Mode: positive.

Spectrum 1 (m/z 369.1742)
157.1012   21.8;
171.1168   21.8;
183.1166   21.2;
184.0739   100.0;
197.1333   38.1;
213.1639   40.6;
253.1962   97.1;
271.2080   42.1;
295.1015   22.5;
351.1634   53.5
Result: Formula C19H28O5S ([M+H]+), rings plus double bonds: 6. No structure assigned. tR 3.9 min.
Assigned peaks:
157.1012 C12H13+
171.1168 C13H15+
183.1166 C14H15+
197.1333 C15H17+
213.1639 C16H21+
253.1962 C16H29S+
271.2080 C19H27O+ (H2O4S lost)
295.1015 C15H19O4S+ (C4H10O lost)
351.1634 C19H27O4S+ (H2O lost)

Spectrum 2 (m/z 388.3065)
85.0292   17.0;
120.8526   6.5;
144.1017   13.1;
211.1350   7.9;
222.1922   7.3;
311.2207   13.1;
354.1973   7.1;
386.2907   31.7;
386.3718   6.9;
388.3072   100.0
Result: CAR 14:0;O, C21H41NO5, [M+H]+; acylcarnitine by its class-specific fragments. tR 4.4 min.
Assigned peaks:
85.0292 C4H5O2+
144.1017 C7H14NO2+
311.2207 C18H31O4+ (C3H11NO lost)
388.3072 C21H42NO5+ precursor

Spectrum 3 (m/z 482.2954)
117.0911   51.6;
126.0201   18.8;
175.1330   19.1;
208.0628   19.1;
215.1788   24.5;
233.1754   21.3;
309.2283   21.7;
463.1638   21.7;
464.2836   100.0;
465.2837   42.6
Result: Unassigned. tR 4.4 min.

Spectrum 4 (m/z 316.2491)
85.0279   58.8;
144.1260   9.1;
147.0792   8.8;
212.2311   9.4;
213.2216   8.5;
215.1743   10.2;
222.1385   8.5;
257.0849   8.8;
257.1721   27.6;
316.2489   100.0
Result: [M+H]+ of CAR 10:0, C17H33NO4 (rule-based lipid annotation). tR 4.3 min.
Assigned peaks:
85.0279 C4H5O2+
147.0792 C10H11O+
213.2216 C14H29O+
257.1721 C14H25O4+ (C3H9N lost)
316.2489 C17H34NO4+ precursor

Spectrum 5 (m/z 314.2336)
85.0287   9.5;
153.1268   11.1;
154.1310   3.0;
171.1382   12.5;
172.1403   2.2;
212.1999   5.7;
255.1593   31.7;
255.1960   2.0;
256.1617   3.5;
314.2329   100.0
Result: Composition C17H32NO4+; not identified further. Class: Fatty Acyls. tR 4.1 min.
Assigned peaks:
85.0287 C4H5O2+
153.1268 C10H17O+
171.1382 C10H19O2+
212.1999 C13H26NO+
255.1593 C14H23O4+ (C3H9N lost)
255.1960 C15H27O3+ (C2H5NO lost)
314.2329 C17H32NO4+ precursor

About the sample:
Organism: Homo sapiens
Acquired on: maXis
Run details: method: reverse phase C18, positive ESI, Maxis Impact II; material: skin swab, armpit; clinical group: healthy; time: Week 10
Study: Lululemon clothes study
Keywords: clothes, beauty
Repository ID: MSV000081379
